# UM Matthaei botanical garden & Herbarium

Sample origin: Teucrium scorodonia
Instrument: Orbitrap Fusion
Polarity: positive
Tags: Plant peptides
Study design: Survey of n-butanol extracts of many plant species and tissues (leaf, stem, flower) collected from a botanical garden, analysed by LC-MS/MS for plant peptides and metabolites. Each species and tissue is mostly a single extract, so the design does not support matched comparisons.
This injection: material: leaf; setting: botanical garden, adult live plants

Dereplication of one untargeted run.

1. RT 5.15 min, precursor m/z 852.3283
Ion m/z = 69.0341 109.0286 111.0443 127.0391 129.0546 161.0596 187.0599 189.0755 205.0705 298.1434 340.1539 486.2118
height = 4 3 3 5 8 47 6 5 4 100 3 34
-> Likely formula C40H53NO19 ([M+H]+, ion C40H54NO19+).
Peaks:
- 129.0546 C6H9O3+
- 161.0596 C10H9O2+
- 187.0599 C8H11O5+
- 189.0755 C8H13O5+
- 298.1434 C18H20NO3+
- 486.2118 C26H32NO8+

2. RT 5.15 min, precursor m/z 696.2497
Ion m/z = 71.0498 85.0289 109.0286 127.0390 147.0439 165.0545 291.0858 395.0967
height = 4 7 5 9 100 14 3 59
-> Likely formula C32H38O16 ([M+NH4]+, ion C32H42NO16+).
Peaks:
- 71.0498 C4H7O+
- 85.0289 C4H5O2+
- 109.0286 C6H5O2+
- 147.0439 C9H7O2+
- 165.0545 C9H9O3+
- 395.0967 C18H19O10+

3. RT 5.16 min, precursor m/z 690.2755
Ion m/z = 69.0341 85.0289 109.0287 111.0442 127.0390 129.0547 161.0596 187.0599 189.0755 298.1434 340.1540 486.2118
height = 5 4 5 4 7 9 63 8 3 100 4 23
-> Likely formula C34H43NO14 ([M+H]+, ion C34H44NO14+). Class: Organooxygen compounds.
Peaks:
- 69.0341 C4H5O+
- 109.0287 C6H5O2+
- 129.0547 C6H9O3+
- 161.0596 C10H9O2+
- 187.0599 C8H11O5+
- 298.1434 C18H20NO3+
- 486.2118 C26H32NO8+

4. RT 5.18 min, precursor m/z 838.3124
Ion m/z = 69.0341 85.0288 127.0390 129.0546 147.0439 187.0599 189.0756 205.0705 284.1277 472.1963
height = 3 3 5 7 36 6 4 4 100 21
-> Likely formula C39H51NO19 ([M+H]+, ion C39H52NO19+).
Peaks:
- 129.0546 C6H9O3+
- 147.0439 C9H7O2+
- 187.0599 C8H11O5+
- 205.0705 C8H13O6+
- 284.1277 C17H18NO3+
- 472.1963 C25H30NO8+

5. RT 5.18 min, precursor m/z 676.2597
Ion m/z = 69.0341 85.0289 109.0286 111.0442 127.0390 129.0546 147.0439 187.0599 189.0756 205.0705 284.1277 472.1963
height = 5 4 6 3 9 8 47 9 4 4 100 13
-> Likely formula C33H41NO14 ([M+H]+, ion C33H42NO14+).
Peaks:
- 69.0341 C4H5O+
- 109.0286 C6H5O2+
- 129.0546 C6H9O3+
- 147.0439 C9H7O2+
- 187.0599 C8H11O5+
- 205.0705 C8H13O6+
- 284.1277 C17H18NO3+
- 472.1963 C25H30NO8+

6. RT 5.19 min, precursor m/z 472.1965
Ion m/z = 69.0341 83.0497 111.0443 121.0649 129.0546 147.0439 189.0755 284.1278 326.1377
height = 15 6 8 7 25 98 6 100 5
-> Likely formula C25H29NO8 ([M+H]+, ion C25H30NO8+).
Peaks:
- 69.0341 C4H5O+
- 83.0497 C5H7O+
- 111.0443 C6H7O2+
- 121.0649 C8H9O+
- 129.0546 C6H9O3+
- 147.0439 C9H7O2+
- 189.0755 C8H13O5+
- 284.1278 C17H18NO3+ loss of C8H12O5
- 326.1377 C19H20NO4+ loss of C6H10O4

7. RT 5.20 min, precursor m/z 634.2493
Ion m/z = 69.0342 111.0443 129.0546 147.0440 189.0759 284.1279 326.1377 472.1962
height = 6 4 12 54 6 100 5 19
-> Likely formula C31H39NO13 ([M+H]+, ion C31H40NO13+).
Peaks:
- 69.0342 C4H5O+
- 129.0546 C6H9O3+
- 147.0440 C9H7O2+
- 189.0759 C8H13O5+
- 284.1279 C17H18NO3+
- 326.1377 C19H20NO4+
- 472.1962 C25H30NO8+ loss of C6H10O5

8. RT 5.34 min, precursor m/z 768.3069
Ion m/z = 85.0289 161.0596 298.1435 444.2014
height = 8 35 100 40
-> Likely formula C36H49NO17 ([M+H]+, ion C36H50NO17+). Class: Organooxygen compounds.
Peaks:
- 85.0289 C4H5O2+
- 161.0596 C10H9O2+
- 298.1435 C18H20NO3+
- 444.2014 C24H30NO7+

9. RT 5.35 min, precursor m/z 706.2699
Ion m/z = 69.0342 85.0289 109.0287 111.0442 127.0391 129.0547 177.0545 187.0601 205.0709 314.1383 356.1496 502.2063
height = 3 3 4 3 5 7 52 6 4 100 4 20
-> Likely formula C34H43NO15 ([M+H]+, ion C34H44NO15+).
Peaks:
- 129.0547 C6H9O3+
- 177.0545 C10H9O3+
- 187.0601 C8H11O5+
- 314.1383 C18H20NO4+
- 502.2063 C26H32NO9+

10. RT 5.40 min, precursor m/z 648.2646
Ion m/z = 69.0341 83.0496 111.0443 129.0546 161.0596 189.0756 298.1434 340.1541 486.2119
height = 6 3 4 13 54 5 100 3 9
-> Likely formula C32H41NO13 ([M+H]+, ion C32H42NO13+).
Peaks:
- 69.0341 C4H5O+
- 111.0443 C6H7O2+
- 129.0546 C6H9O3+
- 161.0596 C10H9O2+
- 189.0756 C8H13O5+
- 298.1434 C18H20NO3+
- 486.2119 C26H32NO8+ loss of C6H10O5

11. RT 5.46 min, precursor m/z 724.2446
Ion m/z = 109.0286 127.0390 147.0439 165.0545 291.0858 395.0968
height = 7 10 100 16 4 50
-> Likely formula C33H38O17 ([M+NH4]+, ion C33H42NO17+).
Peaks:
- 109.0286 C6H5O2+
- 147.0439 C9H7O2+
- 165.0545 C9H9O3+
- 291.0858 C15H15O6+
- 395.0968 C18H19O10+

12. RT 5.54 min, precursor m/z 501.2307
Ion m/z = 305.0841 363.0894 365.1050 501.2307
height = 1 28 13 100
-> Likely formula C22H38O11 ([M+Na]+, ion C22H38NaO11+).
Peaks:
- 363.0894 C12H20NaO11+ loss of C10H18
- 365.1050 C12H22NaO11+ loss of C10H16
- 501.2307 C22H38NaO11+ (precursor)
Structure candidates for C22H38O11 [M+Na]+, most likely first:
- C=CC(C)(CCC=C(C)C)OC1OC(COC2OC(CO)C(O)C(O)C2O)C(O)C(O)C1O (in silico): 0.15
- C=CC(C)(CCC=C(C)C)OC1OC(CO)C(OC2OC(CO)C(O)C(O)C2O)C(O)C1O: 0.07
- Jasminoside N, CC(C)=CCCC(C)=CCOC1OC(COC2OC(CO)C(O)C(O)C2O)C(O)C(O)C1O: 0.05
- none of these: 0.73

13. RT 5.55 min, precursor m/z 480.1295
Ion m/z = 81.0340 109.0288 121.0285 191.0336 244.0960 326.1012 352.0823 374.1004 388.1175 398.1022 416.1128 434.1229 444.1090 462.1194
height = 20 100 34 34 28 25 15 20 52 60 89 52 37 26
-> The ion is C25H22NO9+.
Peaks:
- 81.0340 C5H5O+
- 109.0288 C6H5O2+
- 121.0285 C7H5O2+
- 191.0336 C10H7O4+
- 352.0823 C19H14NO6+ loss of C6H8O3
- 374.1004 C19H18O8+•
- 388.1175 C23H18NO5+ loss of C2H4O4
- 398.1022 C24H16NO5+ loss of CH6O4
- 416.1128 C24H18NO6+ loss of CH2O2 + H2O
- 434.1229 C24H20NO7+ loss of CH2O2
- 444.1090 C25H18NO7+ loss of 2 H2O
- 462.1194 C25H20NO8+ loss of H2O

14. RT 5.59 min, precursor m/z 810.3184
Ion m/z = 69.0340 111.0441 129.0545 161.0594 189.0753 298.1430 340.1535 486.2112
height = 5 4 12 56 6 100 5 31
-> Likely formula C38H51NO18 ([M+H]+, ion C38H52NO18+).
Peaks:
- 69.0340 C4H5O+
- 129.0545 C6H9O3+
- 161.0594 C10H9O2+
- 189.0753 C8H13O5+
- 298.1430 C18H20NO3+
- 340.1535 C20H22NO4+

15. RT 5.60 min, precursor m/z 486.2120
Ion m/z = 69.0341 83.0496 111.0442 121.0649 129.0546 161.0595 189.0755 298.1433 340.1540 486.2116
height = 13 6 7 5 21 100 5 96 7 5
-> Likely formula C26H31NO8 ([M+H]+, ion C26H32NO8+).
Peaks:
- 69.0341 C4H5O+
- 83.0496 C5H7O+
- 111.0442 C6H7O2+
- 121.0649 C8H9O+
- 129.0546 C6H9O3+
- 161.0595 C10H9O2+
- 189.0755 C8H13O5+
- 298.1433 C18H20NO3+ loss of C8H12O5
- 340.1540 C20H22NO4+ loss of C6H10O4
- 486.2116 C26H32NO8+ (precursor)
Structure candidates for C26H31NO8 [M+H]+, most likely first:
- COc1ccc(C=CC(=O)NCCc2ccc(OC3OC(C)C(OC(C)=O)C(O)C3O)cc2)cc1 (in silico): 0.16
- none of these: 0.84

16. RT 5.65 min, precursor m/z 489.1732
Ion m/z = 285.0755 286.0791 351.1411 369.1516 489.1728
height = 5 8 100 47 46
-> Likely formula C23H30O10 ([M+Na]+, ion C23H30NaO10+).
Peaks:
- 285.0755 C16H13O5+
- 351.1411 C16H24NaO7+ loss of C7H6O3
- 369.1516 C16H26NaO8+ loss of C7H4O2
- 489.1728 C23H30NaO10+ (precursor)

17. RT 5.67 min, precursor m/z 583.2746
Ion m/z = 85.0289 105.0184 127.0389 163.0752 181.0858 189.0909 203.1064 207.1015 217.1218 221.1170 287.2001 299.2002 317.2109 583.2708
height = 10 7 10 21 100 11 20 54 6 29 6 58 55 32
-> The ion is C29H43O12+.
Peaks:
- 85.0289 C4H5O2+
- 105.0184 C3H5O4+
- 163.0752 C10H11O2+
- 181.0858 C10H13O3+
- 189.0909 C12H13O2+
- 203.1064 C13H15O2+
- 207.1015 C12H15O3+
- 217.1218 C14H17O2+
- 221.1170 C13H17O3+
- 287.2001 C19H27O2+
- 299.2002 C20H27O2+
- 317.2109 C20H29O3+
- 583.2708 C29H43O12+ (precursor)

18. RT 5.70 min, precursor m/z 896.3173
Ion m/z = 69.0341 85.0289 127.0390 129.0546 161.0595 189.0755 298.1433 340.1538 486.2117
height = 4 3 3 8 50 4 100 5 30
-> Likely formula C41H53NO21 ([M+H]+, ion C41H54NO21+).
Peaks:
- 129.0546 C6H9O3+
- 161.0595 C10H9O2+
- 298.1433 C18H20NO3+
- 340.1538 C20H22NO4+
- 486.2117 C26H32NO8+

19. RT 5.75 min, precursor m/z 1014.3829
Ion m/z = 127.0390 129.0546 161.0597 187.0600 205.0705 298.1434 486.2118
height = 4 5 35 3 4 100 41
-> The ion is C46H64NO24+.
Peaks:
- 129.0546 C6H9O3+
- 161.0597 C10H9O2+
- 205.0705 C8H13O6+
- 298.1434 C18H20NO3+
- 486.2118 C26H32NO8+

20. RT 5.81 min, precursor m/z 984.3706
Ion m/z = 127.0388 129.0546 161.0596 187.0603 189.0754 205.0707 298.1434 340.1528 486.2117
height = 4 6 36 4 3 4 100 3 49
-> The ion is C45H62NO23+. Class: Organooxygen compounds.
Peaks:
- 129.0546 C6H9O3+
- 161.0596 C10H9O2+
- 298.1434 C18H20NO3+
- 486.2117 C26H32NO8+

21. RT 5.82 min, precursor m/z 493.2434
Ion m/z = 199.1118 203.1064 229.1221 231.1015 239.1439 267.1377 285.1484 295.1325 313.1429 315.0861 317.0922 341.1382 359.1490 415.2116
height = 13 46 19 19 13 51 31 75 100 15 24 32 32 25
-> Likely formula C26H36O9 ([M+H]+, ion C26H37O9+).
Peaks:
- 199.1118 C14H15O+
- 203.1064 C13H15O2+
- 229.1221 C15H17O2+
- 231.1015 C14H15O3+
- 239.1439 C17H19O+
- 267.1377 C18H19O2+
- 285.1484 C18H21O3+
- 313.1429 C19H21O4+ loss of C7H16O5
- 359.1490 C20H23O6+ loss of C6H14O3
- 415.2116 C24H31O6+ loss of C2H6O3

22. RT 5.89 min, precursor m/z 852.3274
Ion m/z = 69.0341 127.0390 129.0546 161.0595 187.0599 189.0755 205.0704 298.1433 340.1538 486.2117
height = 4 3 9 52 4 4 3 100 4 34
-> Likely formula C40H53NO19 ([M+H]+, ion C40H54NO19+).
Peaks:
- 129.0546 C6H9O3+
- 161.0595 C10H9O2+
- 187.0599 C8H11O5+
- 189.0755 C8H13O5+
- 298.1433 C18H20NO3+
- 340.1538 C20H22NO4+
- 486.2117 C26H32NO8+

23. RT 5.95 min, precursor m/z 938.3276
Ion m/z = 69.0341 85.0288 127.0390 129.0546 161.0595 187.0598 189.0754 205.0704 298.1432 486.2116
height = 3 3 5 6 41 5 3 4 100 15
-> The ion is C43H56NO22+.
Peaks:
- 129.0546 C6H9O3+
- 161.0595 C10H9O2+
- 187.0598 C8H11O5+
- 298.1432 C18H20NO3+
- 486.2116 C26H32NO8+

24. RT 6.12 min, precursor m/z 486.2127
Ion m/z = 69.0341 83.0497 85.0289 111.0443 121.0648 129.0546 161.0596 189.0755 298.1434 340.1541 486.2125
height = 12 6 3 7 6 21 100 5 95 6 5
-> Likely formula C26H31NO8 ([M+H]+, ion C26H32NO8+).
Peaks:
- 69.0341 C4H5O+
- 83.0497 C5H7O+
- 111.0443 C6H7O2+
- 121.0648 C8H9O+
- 129.0546 C6H9O3+
- 161.0596 C10H9O2+
- 189.0755 C8H13O5+
- 298.1434 C18H20NO3+ loss of C8H12O5
- 340.1541 C20H22NO4+ loss of C6H10O4
- 486.2125 C26H32NO8+ (precursor)
Structure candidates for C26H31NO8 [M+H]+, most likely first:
- COc1ccc(C=CC(=O)NCCc2ccc(OC3OC(C)C(OC(C)=O)C(O)C3O)cc2)cc1 (in silico): 0.16
- none of these: 0.84

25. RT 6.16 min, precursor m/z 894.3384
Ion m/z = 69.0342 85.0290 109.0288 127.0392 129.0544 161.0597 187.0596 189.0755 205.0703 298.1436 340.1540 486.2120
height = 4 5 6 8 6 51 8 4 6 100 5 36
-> Likely formula C42H55NO20 ([M+H]+, ion C42H56NO20+).
Peaks:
- 69.0342 C4H5O+
- 85.0290 C4H5O2+
- 109.0288 C6H5O2+
- 129.0544 C6H9O3+
- 161.0597 C10H9O2+
- 187.0596 C8H11O5+
- 205.0703 C8H13O6+
- 298.1436 C18H20NO3+
- 340.1540 C20H22NO4+
- 486.2120 C26H32NO8+
Structure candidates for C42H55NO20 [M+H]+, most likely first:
- COc1ccc(C=CC(=O)NCCc2ccc(OC3OC(C)C(OC(C)=O)C(OC4OC(COC(C)=O)C(O)C(O)C4O)C3OC3OC(COC(C)=O)C(O)C(O)C3O)cc2)cc1: 0.30
- none of these: 0.70

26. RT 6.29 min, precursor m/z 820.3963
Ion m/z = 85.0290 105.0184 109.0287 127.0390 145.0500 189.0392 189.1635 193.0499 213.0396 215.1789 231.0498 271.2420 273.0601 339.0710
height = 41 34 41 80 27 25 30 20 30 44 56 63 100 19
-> Likely formula C38H58O18 ([M+NH4]+, ion C38H62NO18+). Class: Prenol lipids.
Peaks:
- 85.0290 C4H5O2+
- 105.0184 C3H5O4+
- 109.0287 C6H5O2+
- 145.0500 C6H9O4+
- 189.0392 C7H9O6+
- 189.1635 C14H21+
- 193.0499 C10H9O4+
- 213.0396 C9H9O6+
- 215.1789 C16H23+
- 231.0498 C9H11O7+
- 271.2420 C20H31+
- 273.0601 C11H13O8+
- 339.0710 C15H15O9+

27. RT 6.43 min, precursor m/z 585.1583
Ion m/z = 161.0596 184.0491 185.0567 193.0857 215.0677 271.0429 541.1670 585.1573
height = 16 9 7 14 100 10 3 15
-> Likely formula C27H30O13 ([M+Na]+, ion C27H30NaO13+).
Peaks:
- 161.0596 C10H9O2+
- 185.0567 C10H10NaO2+
- 193.0857 C11H13O3+
- 215.0677 C11H12NaO3+
- 271.0429 C9H12NaO8+
- 585.1573 C27H30NaO13+ (precursor)

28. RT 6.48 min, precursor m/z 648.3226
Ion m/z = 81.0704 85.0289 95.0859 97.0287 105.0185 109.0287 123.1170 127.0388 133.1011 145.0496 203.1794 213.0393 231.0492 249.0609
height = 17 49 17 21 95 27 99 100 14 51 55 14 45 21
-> Likely formula C30H46O14 ([M+NH4]+, ion C30H50NO14+).
Peaks:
- 81.0704 C6H9+
- 85.0289 C4H5O2+
- 95.0859 C7H11+
- 97.0287 C5H5O2+
- 105.0185 C3H5O4+
- 109.0287 C6H5O2+
- 123.1170 C9H15+
- 133.1011 C10H13+
- 145.0496 C6H9O4+
- 203.1794 C15H23+
- 213.0393 C9H9O6+
- 249.0609 C9H13O8+

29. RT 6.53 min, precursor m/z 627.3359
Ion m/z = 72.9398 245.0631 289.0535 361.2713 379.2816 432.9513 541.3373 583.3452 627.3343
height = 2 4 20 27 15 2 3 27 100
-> Likely formula C30H52O12 ([M+Na]+, ion C30H52NaO12+).
Peaks:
- 245.0631 C8H14NaO7+
- 289.0535 C9H14NaO9+
- 361.2713 C21H38NaO3+
- 379.2816 C21H40NaO4+
- 583.3452 C29H52NaO10+ loss of CO2
- 627.3343 C30H52NaO12+ (precursor)

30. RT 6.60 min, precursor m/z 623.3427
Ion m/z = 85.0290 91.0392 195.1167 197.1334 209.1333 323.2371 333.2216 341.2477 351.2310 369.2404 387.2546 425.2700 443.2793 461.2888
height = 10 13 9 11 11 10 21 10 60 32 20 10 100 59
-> The ion is C33H51O11+.
Peaks:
- 85.0290 C4H5O2+
- 91.0392 C3H7O3+
- 195.1167 C15H15+
- 197.1334 C15H17+
- 209.1333 C16H17+
- 323.2371 C23H31O+
- 333.2216 C24H29O+
- 341.2477 C23H33O2+
- 351.2310 C24H31O2+
- 387.2546 C24H35O4+
- 425.2700 C27H37O4+ loss of C6H14O7
- 443.2793 C27H39O5+ loss of C6H12O6
- 461.2888 C27H41O6+ loss of C6H10O5

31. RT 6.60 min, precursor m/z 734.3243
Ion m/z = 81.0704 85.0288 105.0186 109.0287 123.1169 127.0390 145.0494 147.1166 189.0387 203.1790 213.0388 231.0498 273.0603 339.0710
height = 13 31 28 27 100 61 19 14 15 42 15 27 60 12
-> Likely formula C33H48O17 ([M+NH4]+, ion C33H52NO17+).
Peaks:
- 81.0704 C6H9+
- 85.0288 C4H5O2+
- 105.0186 C3H5O4+
- 109.0287 C6H5O2+
- 123.1169 C9H15+
- 145.0494 C6H9O4+
- 147.1166 C11H15+
- 203.1790 C15H23+
- 213.0388 C9H9O6+
- 231.0498 C9H11O7+
- 273.0603 C11H13O8+
- 339.0710 C15H15O9+

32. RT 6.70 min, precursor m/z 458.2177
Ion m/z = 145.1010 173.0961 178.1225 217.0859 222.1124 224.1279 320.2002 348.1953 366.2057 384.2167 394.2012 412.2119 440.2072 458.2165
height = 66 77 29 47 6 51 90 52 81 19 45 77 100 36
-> Likely formula C25H31NO7 ([M+H]+, ion C25H32NO7+).
Peaks:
- 145.1010 C11H13+
- 173.0961 C12H13O+
- 178.1225 C11H16NO+
- 217.0859 C13H13O3+
- 222.1124 C12H16NO3+
- 224.1279 C12H18NO3+
- 320.2002 C22H26NO+ loss of C3H6O6
- 348.1953 C23H26NO2+ loss of C2H6O5
- 366.2057 C23H28NO3+ loss of C2H4O4
- 384.2167 C23H30NO4+ loss of C2H2O3
- 394.2012 C24H28NO4+ loss of CH2O2 + H2O
- 412.2119 C24H30NO5+ loss of CH2O2
- 440.2072 C25H30NO6+ loss of H2O
- 458.2165 C25H32NO7+ (precursor)

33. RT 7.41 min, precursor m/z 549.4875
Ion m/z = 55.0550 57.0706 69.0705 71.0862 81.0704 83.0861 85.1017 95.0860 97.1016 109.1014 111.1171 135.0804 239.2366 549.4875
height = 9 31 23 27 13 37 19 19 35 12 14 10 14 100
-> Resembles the [M+H-H2O]+ spectrum of DG 34:1 (m/z 577.5190); the precursor differs by -C2H4. That gives C35H65O4+. The scaffold is a hypothesis.
Peaks:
- 55.0550 C4H7+
- 57.0706 C4H9+
- 69.0705 C5H9+
- 71.0862 C5H11+
- 81.0704 C6H9+
- 83.0861 C6H11+
- 85.1017 C6H13+
- 95.0860 C7H11+
- 97.1016 C7H13+
- 109.1014 C8H13+
- 111.1171 C8H15+
- 239.2366 C16H31O+
- 549.4875 C35H65O4+ (precursor)
